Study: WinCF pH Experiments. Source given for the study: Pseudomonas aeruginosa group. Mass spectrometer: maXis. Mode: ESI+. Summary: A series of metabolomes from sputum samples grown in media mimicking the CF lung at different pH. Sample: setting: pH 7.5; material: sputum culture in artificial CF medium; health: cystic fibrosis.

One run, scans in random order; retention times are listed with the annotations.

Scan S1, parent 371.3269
84.0757 = 6%
97.0663 = 6%
109.0975 = 13%
127.0773 = 6%
135.1291 = 6%
137.0934 = 6%
145.0996 = 6%
159.1118 = 6% <C7H15N2O2+>
173.0682 = 6%
176.0623 = 6%
178.0885 = 12%
186.0896 = 6%
211.2039 = 18%
219.8842 = 6%
236.0100 = 6%
249.2048 = 6%
268.2639 = 100% <C17H34NO+>
268.3102 = 5%
269.2667 = 23%
270.2675 = 7%
272.9275 = 6%
369.2614 = 6%
ID: Ion formula C21H43N2O3+; adduct and structure open. Confidence 0.96. Elutes at 6.10 min.

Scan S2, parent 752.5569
93.0653 = 8%
135.1138 = 9%
138.0495 = 16%
179.9824 = 8%
184.0717 = 100%
186.0735 = 19%
204.0804 = 18% <C15H10N+>
249.1359 = 8%
264.3333 = 17%
361.2730 = 28% <C23H37O3+>
362.2751 = 15%
368.3073 = 8%
389.3082 = 9%
390.3059 = 13%
392.2944 = 28%
393.3004 = 9%
570.5117 = 14%
607.5496 = 10%
608.5737 = 11% <C42H74NO+>
612.5752 = 9%
694.4885 = 16% <C40H71O7P+•>
697.5200 = 9%
ID: Tentative composition C43H79NO7P+. Likely class: Glycerophospholipids. Confidence 0.74. Elutes at 9.12 min.

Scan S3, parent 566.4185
81.0684 = 7%
95.0817 = 7%
106.0327 = 8%
111.1113 = 7%
125.0020 = 7%
155.0085 = 11%
184.0697 = 9%
270.2777 = 9% <C17H36NO+>
282.2797 = 11% <C18H36NO+>
282.3141 = 7% <C19H40N+>
310.3099 = 7% <C20H40NO+>
312.3272 = 7% <C20H42NO+>
394.4002 = 13%
395.4002 = 7%
425.2285 = 8%
425.3994 = 100% <C27H53O3+>
425.4510 = 10%
425.4950 = 7%
426.4048 = 49%
427.4062 = 19%
550.5577 = 10%
564.6062 = 9%
ID: Ion formula C29H61NO7P+; adduct and structure open. Likely class: Glycerophospholipids. Confidence 0.93. Elutes at 9.90 min.

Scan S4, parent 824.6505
72.8758 = 6%
86.0910 = 11%
98.9834 = 6% <H4O4P+>
122.9567 = 5%
124.9972 = 6%
184.0726 = 100%
186.0789 = 5%
207.1289 = 5%
217.1048 = 5%
311.3049 = 7%
352.2616 = 5%
377.4119 = 5% <C27H53+>
424.2614 = 5%
431.3717 = 7%
536.5731 = 6% <C36H74NO+>
627.5955 = 5%
651.0614 = 6%
687.6396 = 5% <C42H88O4P+>
808.5967 = 7%
821.6251 = 11%
822.6238 = 9%
824.6401 = 9%
ID: Level 3: PC O-40:4 | C48H90NO7P | [M+H]+. Elutes at 10.72 min.

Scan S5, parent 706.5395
86.0958 = 4% <C5H12N+>
99.1141 = 4%
120.1517 = 5%
122.0636 = 4%
138.1409 = 5%
141.8759 = 5%
175.8202 = 5%
184.0728 = 100%
184.1087 = 5% <C6H19NO3P+>
185.0752 = 23%
279.2743 = 5%
339.2908 = 13% <C21H39O3+>
340.2944 = 5%
364.0933 = 7%
364.2650 = 8% <C25H34NO+>
365.2701 = 8% <C22H37O4+>
428.1524 = 5%
563.5049 = 5% <C36H67O4+>
564.5469 = 8%
565.5254 = 8%
685.5666 = 4%
704.6531 = 4%
ID: Ion formula C38H77NO8P+; adduct and structure open. Likely class: Glycerophospholipids. Confidence 0.93. Elutes at 10.76 min.
